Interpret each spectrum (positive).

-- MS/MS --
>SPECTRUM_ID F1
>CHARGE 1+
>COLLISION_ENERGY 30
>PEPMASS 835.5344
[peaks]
| 575.504 | 100 | "C37H67O4+"
| 95.086 | 19 | "C7H11+"
| 81.070 | 19 | "C6H9+"
| 109.101 | 10 | "C8H13+"
| 71.086 | 8 | "C5H11+"
| 85.101 | 7 | "C6H13+"
| 83.086 | 6 | "C6H11+"
| 123.117 | 5 | "C9H15+"
| 313.274 | 5 | "C19H37O3+"
| 93.070 | 4 | "C7H9+"
| 97.101 | 4 |
| 239.237 | 4 |
| 263.238 | 4 |
| 79.054 | 3 |
| 121.101 | 3 |
| 137.133 | 3 |
| 107.086 | 2 |
| 133.101 | 2 |
| 91.054 | 2 |
| 337.274 | 2 |
| 135.117 | 1 |
| 119.086 | 1 |
| 163.148 | 1 |
| 147.118 | 1 |
| 161.133 | 1 |
| 175.148 | 1 |
| 245.227 | 1 |
| 105.070 | 1 |
Result: Likely formula C43H79O13P ([M+H]+, ion C43H80O13P+). Retention time: 262 s.

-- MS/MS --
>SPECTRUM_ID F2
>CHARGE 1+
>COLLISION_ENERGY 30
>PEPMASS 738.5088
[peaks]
| 597.489 | 100 | "C39H65O4+ loss of C2H8NO4P"
| 81.070 | 15 | "C6H9+"
| 95.086 | 13 | "C7H11+"
| 93.070 | 9 | "C7H9+"
| 121.101 | 7 |
| 79.054 | 7 | "C6H7+"
| 109.102 | 7 | "C8H13+"
| 107.086 | 6 | "C8H11+"
| 135.117 | 4 |
| 123.117 | 4 |
| 91.055 | 3 |
| 119.086 | 3 |
| 133.101 | 3 |
| 83.086 | 3 |
| 149.133 | 3 |
| 161.133 | 2 |
| 304.264 | 2 |
| 263.238 | 2 |
| 105.070 | 2 |
| 147.117 | 2 |
| 306.280 | 2 |
| 97.101 | 1 |
| 335.259 | 1 |
| 137.133 | 1 |
| 337.275 | 1 |
Result: [M+H]+ of PE 36:5, C41H72NO8P (rule-based lipid annotation). Retention time: 263 s.

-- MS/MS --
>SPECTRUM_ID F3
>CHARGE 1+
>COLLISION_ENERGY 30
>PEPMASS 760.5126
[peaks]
| 575.504 | 100 | "C37H67O4+ loss of C3H8NO6P"
| 81.070 | 16 | "C6H9+"
| 95.086 | 16 | "C7H11+"
| 109.101 | 8 | "C8H13+"
| 71.086 | 6 | "C5H11+"
| 83.086 | 6 | "C6H11+"
| 164.008 | 6 |
| 85.101 | 5 | "C6H13+"
| 123.117 | 5 | "C9H15+"
| 619.471 | 4 | "C34H68O7P+ loss of C6H7NO3"
| 350.269 | 4 | "C21H36NO3+"
| 93.070 | 4 |
| 120.966 | 4 |
| 313.274 | 3 |
| 97.101 | 3 |
| 79.054 | 3 |
| 121.101 | 3 |
| 107.086 | 3 |
| 239.238 | 3 |
| 337.274 | 2 |
| 263.237 | 2 |
| 717.445 | 2 |
| 88.039 | 2 |
| 137.133 | 2 |
| 133.102 | 2 |
| 135.117 | 2 |
| 326.268 | 1 |
| 91.054 | 1 |
Result: Lipid: PS 34:2 (C40H74NO10P, [M+H]+). Only the total of carbons and double bonds is known. Retention time: 265 s.

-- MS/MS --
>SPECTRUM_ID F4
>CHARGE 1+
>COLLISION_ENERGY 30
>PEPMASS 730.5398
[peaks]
| 184.074 | 100 | "C5H15NO4P+"
| 86.097 | 8 | "C5H12N+"
| 730.539 | 7 | "precursor"
| 125.000 | 4 | "C2H6O4P+"
Result: The ion is C40H77NO8P+. Retention time: 265 s.

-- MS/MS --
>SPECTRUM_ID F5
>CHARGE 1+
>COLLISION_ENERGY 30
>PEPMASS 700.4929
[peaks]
| 559.473 | 100 | "C36H63O4+ loss of C2H8NO4P"
| 95.086 | 14 | "C7H11+"
| 81.070 | 11 | "C6H9+"
| 93.070 | 7 | "C7H9+"
| 121.101 | 7 |
| 109.101 | 7 | "C8H13+"
| 71.086 | 6 | "C5H11+"
| 79.054 | 5 | "C6H7+"
| 107.086 | 5 | "C8H11+"
| 85.101 | 4 | "C6H13+"
| 83.086 | 4 | "C6H11+"
| 135.117 | 4 |
| 123.117 | 3 |
| 225.222 | 3 |
| 337.275 | 3 |
| 304.264 | 3 |
| 119.086 | 2 |
| 97.102 | 2 |
| 91.054 | 2 |
| 105.070 | 2 |
| 133.101 | 2 |
| 261.221 | 2 |
| 149.133 | 2 |
| 299.259 | 1 |
| 147.116 | 1 |
| 335.260 | 1 |
| 145.102 | 1 |
| 173.133 | 1 |
Result: PE 33:3, C38H70NO8P, [M+H]+; phosphatidylethanolamine by its class-specific fragments. Sum composition; the individual chains are not resolved. Retention time: 267 s.

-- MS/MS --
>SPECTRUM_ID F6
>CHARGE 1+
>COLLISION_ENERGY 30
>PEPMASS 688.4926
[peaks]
| 573.489 | 100 |
| 95.086 | 12 | "C7H11+"
| 81.070 | 11 | "C6H9+"
| 261.222 | 8 | "C18H29O+"
| 109.101 | 8 | "C8H13+"
| 121.101 | 6 |
| 71.086 | 6 | "C5H11+"
| 93.070 | 6 | "C7H9+"
| 155.011 | 5 | "C3H8O5P+"
| 83.086 | 5 | "C6H11+"
| 135.117 | 5 |
| 317.248 | 4 | "C21H33O2+"
| 85.102 | 4 | "C6H13+"
| 79.054 | 4 | "C6H7+"
| 313.275 | 4 | "C19H37O3+"
| 239.237 | 4 | "C16H31O+"
| 107.086 | 4 |
| 123.117 | 3 |
| 97.101 | 3 |
| 133.101 | 3 |
| 147.117 | 2 |
| 149.132 | 2 |
| 335.258 | 2 |
| 393.240 | 2 |
| 91.054 | 2 |
| 161.133 | 2 |
| 119.086 | 2 |
| 105.070 | 2 |
Result: The ion is C37H71NO8P+. Retention time: 268 s.

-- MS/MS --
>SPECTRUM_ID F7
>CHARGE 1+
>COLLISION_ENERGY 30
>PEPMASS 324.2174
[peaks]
| 149.024 | 100 | "C8H5O3+ loss of C10H25NO"
| 205.086 | 14 |
| 219.188 | 3 |
Result: The ion is C18H30NO4+. Retention time: 268 s.
Candidates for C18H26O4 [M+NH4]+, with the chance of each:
- Dipentyl phthalate, CCCCCOC(=O)c1ccccc1C(=O)OCCCCC, p=0.10
- none of these, p=0.90

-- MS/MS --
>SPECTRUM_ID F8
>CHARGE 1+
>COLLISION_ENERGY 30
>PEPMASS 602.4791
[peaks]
| 307.227 | 100 | "C19H31O3+"
| 335.259 | 97 | "C21H35O3+"
| 81.070 | 53 | "C6H9+"
| 95.086 | 47 | "C7H11+"
| 121.101 | 45 |
| 93.070 | 45 | "C7H9+"
| 135.117 | 35 |
| 567.442 | 33 | "C37H59O4+ loss of H2O + NH3"
| 79.054 | 32 | "C6H7+"
| 107.086 | 30 | "C8H11+"
| 109.101 | 26 | "C8H13+"
| 133.101 | 21 | "C10H13+"
| 215.180 | 21 | "C16H23+"
| 119.086 | 16 | "C9H11+"
| 149.133 | 15 | "C11H17+"
| 147.117 | 15 | "C11H15+"
| 91.054 | 15 | "C7H7+"
| 159.117 | 14 | "C12H15+"
| 105.070 | 13 | "C8H9+"
| 131.086 | 13 | "C10H11+"
| 261.222 | 13 | "C18H29O+"
| 145.101 | 13 | "C11H13+"
| 123.117 | 12 | "C9H15+"
| 233.190 | 12 | "C16H25O+"
| 173.133 | 12 | "C13H17+"
| 83.086 | 10 | "C6H11+"
| 585.449 | 7 |
| 161.133 | 7 | "C12H17+"
Result: Lipid: DG 16:3_18:3 (C37H60O5, [M+NH4]+). Retention time: 269 s.

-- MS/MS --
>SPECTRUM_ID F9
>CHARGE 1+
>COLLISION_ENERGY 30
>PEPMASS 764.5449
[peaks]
| 575.504 | 100 | "C37H67O4+ loss of C3H12NO6P"
| 95.086 | 13 | "C7H11+"
| 81.070 | 12 | "C6H9+"
| 109.101 | 7 | "C8H13+"
| 83.086 | 5 | "C6H11+"
| 71.086 | 5 | "C5H11+"
| 123.117 | 4 | "C9H15+"
| 85.101 | 4 | "C6H13+"
| 239.236 | 3 |
| 313.274 | 3 |
| 337.274 | 3 |
| 263.238 | 3 |
| 97.101 | 3 |
| 93.070 | 3 |
| 121.101 | 2 |
| 107.086 | 2 |
| 133.102 | 2 |
| 135.117 | 2 |
| 79.054 | 2 |
| 137.133 | 2 |
| 151.149 | 1 |
| 175.149 | 1 |
| 245.227 | 1 |
| 143.869 | 1 |
| 161.132 | 1 |
Result: Fragments are those of a phosphatidylglycerol (or its isomer BMP). Mass fits PG 34:2, C40H75O10P, as [M+NH4]+. Sum composition; the individual chains are not resolved. Retention time: 271 s.

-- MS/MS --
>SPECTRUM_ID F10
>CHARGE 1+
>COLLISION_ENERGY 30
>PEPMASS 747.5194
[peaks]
| 575.504 | 100 | "C37H67O4+ loss of C3H9O6P"
| 95.086 | 23 | "C7H11+"
| 81.070 | 21 | "C6H9+"
| 491.262 | 16 |
| 109.101 | 12 | "C8H13+"
| 71.086 | 8 | "C5H11+"
| 497.309 | 8 |
| 83.086 | 8 | "C6H11+"
| 123.117 | 7 | "C9H15+"
| 85.101 | 7 | "C6H13+"
| 151.075 | 6 | "C9H11O2+"
| 313.274 | 6 | "C19H37O3+"
| 337.274 | 6 | "C21H37O3+"
| 93.070 | 5 | "C7H9+"
| 239.237 | 5 | "C16H31O+"
| 97.101 | 5 | "C7H13+"
| 263.237 | 4 | "C18H31O+"
| 121.101 | 4 |
| 79.054 | 3 |
| 107.086 | 3 |
| 137.132 | 3 |
| 83.052 | 3 |
| 135.117 | 3 |
| 161.133 | 3 |
| 133.101 | 2 |
| 155.011 | 2 |
| 119.086 | 2 |
| 149.133 | 2 |
Result: Likely formula C40H75O10P ([M+H]+, ion C40H76O10P+). Retention time: 272 s.

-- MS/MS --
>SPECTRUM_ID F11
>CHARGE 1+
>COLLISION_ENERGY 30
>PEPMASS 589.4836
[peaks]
| 589.483 | 100 | "precursor"
| 81.070 | 21 | "C6H9+"
| 571.473 | 20 | "C37H63O4+ loss of H2O"
| 95.086 | 20 | "C7H11+"
| 311.259 | 16 | "C19H35O3+"
| 261.222 | 13 | "C18H29O+"
| 121.101 | 12 |
| 109.101 | 12 | "C8H13+"
| 135.117 | 11 |
| 335.258 | 11 | "C21H35O3+"
| 93.070 | 10 | "C7H9+"
| 497.436 | 9 | "C34H57O2+ loss of C3H8O3"
| 83.086 | 9 | "C6H11+"
| 107.086 | 8 | "C8H11+"
| 123.117 | 7 | "C9H15+"
| 97.101 | 7 | "C7H13+"
| 149.133 | 6 | "C11H17+"
| 79.054 | 6 | "C6H7+"
| 133.101 | 5 | "C10H13+"
| 147.117 | 5 | "C11H15+"
| 119.086 | 5 | "C9H11+"
| 515.448 | 5 | "C34H59O3+ loss of C3H6O2"
| 163.148 | 4 | "C12H19+"
| 105.070 | 4 | "C8H9+"
| 173.133 | 4 | "C13H17+"
| 161.133 | 4 | "C12H17+"
| 145.102 | 4 | "C11H13+"
| 137.133 | 4 | "C10H17+"
Result: The ion is C37H65O5+. Class: Glycerolipids. Retention time: 272 s.

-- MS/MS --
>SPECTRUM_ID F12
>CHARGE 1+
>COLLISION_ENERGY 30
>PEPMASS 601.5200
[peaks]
| 601.519 | 100 | "precursor"
| 95.086 | 27 | "C7H11+"
| 81.070 | 23 | "C6H9+"
| 93.070 | 16 | "C7H9+"
| 109.101 | 14 | "C8H13+"
| 121.101 | 14 |
| 71.086 | 12 | "C5H11+"
| 79.054 | 12 | "C6H7+"
| 85.101 | 11 | "C6H13+"
| 107.086 | 10 | "C8H11+"
| 97.101 | 8 | "C7H13+"
| 83.086 | 8 | "C6H11+"
| 135.117 | 8 |
| 119.086 | 6 | "C9H11+"
| 91.054 | 6 | "C7H7+"
| 123.117 | 5 | "C9H15+"
| 105.070 | 5 | "C8H9+"
| 131.086 | 4 | "C10H11+"
| 133.101 | 4 | "C10H13+"
| 111.117 | 3 | "C8H15+"
| 261.221 | 3 | "C18H29O+"
| 149.133 | 3 | "C11H17+"
| 267.269 | 3 | "C18H35O+"
| 145.101 | 3 | "C11H13+"
| 159.117 | 2 | "C12H15+"
| 161.133 | 2 | "C12H17+"
| 137.133 | 2 | "C10H17+"
| 173.133 | 2 | "C13H17+"
Result: Likely formula C39H70O5 ([M+H-H2O]+, ion C39H69O4+). Class: Glycerolipids. Retention time: 272 s.

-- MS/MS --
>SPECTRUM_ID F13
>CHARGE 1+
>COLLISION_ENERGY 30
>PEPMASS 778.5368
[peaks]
| 778.537 | 100 | "precursor"
| 146.982 | 90 | "C2H5NaO4P+"
| 595.470 | 69 |
| 719.463 | 68 | "C39H69NaO8P+ loss of C3H9N"
| 86.097 | 39 | "C5H12N+"
| 573.488 | 19 | "C37H65O4+"
| 184.074 | 7 |
| 95.086 | 7 | "C7H11+"
| 81.070 | 5 | "C6H9+"
| 463.222 | 4 | "C23H37NaO6P+"
| 93.070 | 4 | "C7H9+"
| 121.101 | 4 |
| 109.101 | 3 |
| 71.073 | 3 |
| 79.055 | 3 |
| 71.086 | 3 |
| 85.101 | 3 |
| 107.086 | 2 |
| 83.085 | 2 |
| 79.937 | 2 |
| 135.117 | 2 |
| 441.240 | 2 |
| 478.330 | 1 |
| 500.314 | 1 |
| 91.054 | 1 |
Result: Likely formula C42H78NO8P ([M+Na]+, ion C42H78NNaO8P+). Retention time: 273 s.

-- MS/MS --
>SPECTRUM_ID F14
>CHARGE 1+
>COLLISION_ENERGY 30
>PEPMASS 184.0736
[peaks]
| 184.074 | 100 | "precursor"
| 86.097 | 34 | "C5H12N+ loss of H3PO4"
| 125.000 | 22 | "C2H6O4P+ loss of C3H9N"
| 71.073 | 1 |
| 104.107 | 1 |
Result: Best structure, with high confidence: Phosphocholine, C[N+](C)(C)CCOP(=O)([O-])O (C5H15NO4P, [M]+). Retention time: 275 s.
Candidates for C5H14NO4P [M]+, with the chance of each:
- Phosphocholine, C[N+](C)(C)CCOP(=O)([O-])O, p=0.96
- none of these, p=0.04

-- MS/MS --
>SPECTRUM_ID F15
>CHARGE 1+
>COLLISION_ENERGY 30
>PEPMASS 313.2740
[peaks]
| 313.274 | 100 | "precursor"
| 71.086 | 19 | "C5H11+"
| 95.086 | 16 | "C7H11+"
| 85.101 | 16 | "C6H13+"
| 81.070 | 9 | "C6H9+"
| 83.086 | 9 | "C6H11+"
| 109.101 | 8 | "C8H13+"
| 257.248 | 6 | "C16H33O2+ loss of C3H4O"
| 97.101 | 5 | "C7H13+"
| 239.237 | 4 | "C16H31O+ loss of C3H6O2"
| 123.117 | 4 | "C9H15+ loss of C10H22O3"
| 89.060 | 2 |
| 103.076 | 2 | "C5H11O2+"
| 137.133 | 2 | "C10H17+ loss of C9H20O3"
| 111.116 | 2 | "C8H15+"
| 99.117 | 1 | "C7H15+"
| 221.226 | 1 | "C16H29+ loss of C3H8O3"
| 151.148 | 1 |
Result: The ion is C19H37O3+. Retention time: 275 s.

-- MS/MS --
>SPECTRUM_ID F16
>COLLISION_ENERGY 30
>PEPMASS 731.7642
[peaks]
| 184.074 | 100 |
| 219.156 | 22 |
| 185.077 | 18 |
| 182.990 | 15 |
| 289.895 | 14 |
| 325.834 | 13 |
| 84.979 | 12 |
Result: No annotation. Retention time: 275 s.

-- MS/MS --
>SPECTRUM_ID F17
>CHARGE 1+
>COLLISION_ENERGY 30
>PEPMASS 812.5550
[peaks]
| 313.274 | 100 | "C19H37O3+"
| 551.504 | 39 | "C35H67O4+"
| 539.289 | 12 | "C25H47O10S+"
| 239.237 | 11 | "C16H31O+"
| 95.086 | 11 | "C7H11+"
| 71.086 | 10 | "C5H11+"
| 85.101 | 9 | "C6H13+"
| 81.070 | 7 | "C6H9+"
| 109.101 | 7 | "C8H13+"
| 83.086 | 6 | "C6H11+"
| 465.252 | 4 | "C22H41O8S+"
| 257.248 | 4 |
| 97.101 | 4 |
| 123.117 | 3 |
| 191.001 | 3 |
| 109.029 | 2 |
| 137.133 | 2 |
| 331.285 | 2 |
| 184.073 | 1 |
| 127.039 | 1 |
| 209.012 | 1 |
| 111.117 | 1 |
| 111.044 | 1 |
Result: Lipid: SQDG 16:0_16:0 (C41H78O12S, [M+NH4]+). The spectrum gives chain length, not branching or attachment site. Retention time: 276 s.

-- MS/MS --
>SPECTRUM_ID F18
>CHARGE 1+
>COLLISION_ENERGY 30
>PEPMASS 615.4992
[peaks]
| 615.499 | 100 | "precursor"
| 81.070 | 18 | "C6H9+"
| 95.086 | 18 | "C7H11+"
| 337.274 | 13 | "C21H37O3+"
| 597.488 | 13 | "C39H65O4+ loss of H2O"
| 109.101 | 12 | "C8H13+"
| 261.222 | 11 | "C18H29O+"
| 121.101 | 10 |
| 335.258 | 10 | "C21H35O3+"
| 135.117 | 9 |
| 93.070 | 9 | "C7H9+"
| 107.086 | 8 | "C8H11+"
| 119.086 | 7 | "C9H11+"
| 133.101 | 7 | "C10H13+"
| 147.117 | 7 | "C11H15+"
| 83.086 | 6 | "C6H11+"
| 149.133 | 6 | "C11H17+"
| 123.117 | 6 | "C9H15+"
| 161.133 | 6 | "C12H17+"
| 79.054 | 5 | "C6H7+"
| 523.452 | 5 | "C36H59O2+ loss of C3H8O3"
| 145.101 | 5 | "C11H13+"
| 259.206 | 5 | "C18H27O+"
| 105.070 | 5 | "C8H9+"
| 339.290 | 5 | "C21H39O3+"
| 159.117 | 4 | "C12H15+"
| 173.133 | 4 | "C13H17+"
| 97.101 | 4 | "C7H13+"
Result: The ion is C39H67O5+. Retention time: 278 s.

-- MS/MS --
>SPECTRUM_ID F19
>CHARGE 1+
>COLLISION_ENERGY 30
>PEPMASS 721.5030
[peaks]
| 549.488 | 100 | "C35H65O4+ loss of C3H9O6P"
| 83.086 | 22 | "C6H11+"
| 97.101 | 18 | "C7H13+"
| 71.086 | 14 | "C5H11+"
| 95.086 | 13 | "C7H11+"
| 85.101 | 10 | "C6H13+"
| 81.070 | 8 | "C6H9+"
| 111.117 | 7 | "C8H15+"
| 109.101 | 7 | "C8H13+"
| 239.237 | 6 | "C16H31O+"
| 313.275 | 5 | "C19H37O3+"
| 123.117 | 4 |
| 311.258 | 4 |
| 125.133 | 2 |
| 137.133 | 2 |
Result: Likely formula C38H73O10P ([M+H]+, ion C38H74O10P+). Retention time: 279 s.

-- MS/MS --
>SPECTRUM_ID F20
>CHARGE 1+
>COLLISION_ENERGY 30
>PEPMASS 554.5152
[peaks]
| 536.504 | 100 | "C34H66NO3+ loss of H2O"
| 282.279 | 25 | "C18H36NO+"
| 264.269 | 14 | "C18H34N+"
| 121.101 | 11 |
| 272.259 | 10 | "C16H34NO2+"
| 554.515 | 10 | "precursor"
| 81.070 | 8 | "C6H9+"
| 95.086 | 8 | "C7H11+"
| 518.494 | 7 | "C34H64NO2+ loss of 2 H2O"
| 93.070 | 7 | "C7H9+"
| 135.117 | 6 |
| 107.086 | 6 | "C8H11+"
| 83.086 | 6 | "C6H11+"
| 79.054 | 5 | "C6H7+"
| 109.101 | 5 | "C8H13+"
| 97.101 | 4 | "C7H13+"
| 247.242 | 4 |
| 300.291 | 2 |
| 149.133 | 2 |
| 123.117 | 2 |
| 111.117 | 1 |
| 488.482 | 1 |
| 70.065 | 1 |
| 71.086 | 1 |
| 252.270 | 1 |
Result: The ion is C34H68NO4+. Retention time: 280 s.

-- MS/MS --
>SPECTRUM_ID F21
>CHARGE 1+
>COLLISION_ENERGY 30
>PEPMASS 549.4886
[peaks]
| 549.489 | 100 | "precursor"
| 83.086 | 27 | "C6H11+"
| 97.101 | 24 | "C7H13+"
| 71.086 | 19 | "C5H11+"
| 95.086 | 15 | "C7H11+"
| 85.101 | 13 | "C6H13+"
| 81.070 | 9 | "C6H9+"
| 111.117 | 9 | "C8H15+"
| 239.238 | 8 | "C16H31O+"
| 109.101 | 8 | "C8H13+"
| 123.117 | 4 | "C9H15+"
| 125.133 | 3 | "C9H17+"
| 137.134 | 2 | "C10H17+"
| 99.117 | 1 |
| 221.226 | 1 |
| 165.164 | 1 |
Result: The ion is C35H65O4+. Retention time: 281 s.

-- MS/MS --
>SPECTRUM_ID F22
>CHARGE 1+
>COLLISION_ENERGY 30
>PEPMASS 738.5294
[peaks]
| 549.488 | 100 | "C35H65O4+ loss of C3H12NO6P"
| 83.086 | 13 | "C6H11+"
| 97.101 | 10 | "C7H13+"
| 71.086 | 8 | "C5H11+"
| 85.101 | 6 | "C6H13+"
| 95.086 | 5 | "C7H11+"
| 239.238 | 5 | "C16H31O+"
| 81.070 | 4 | "C6H9+"
| 111.117 | 4 |
| 109.101 | 3 |
| 313.274 | 2 |
| 123.117 | 2 |
| 311.259 | 2 |
Result: Level 3: PG 32:1 | C38H73O10P | [M+NH4]+. Retention time: 281 s.

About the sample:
Organism or sample type: Arabidopsis thaliana
Instrument: Thermo Q Exactive HF hybrid Orbitrap
Method: lipidomics, CSH C18, positive mode
Material: plant tissue
Project: Arabidopsis Nit1 knockout metabolomics
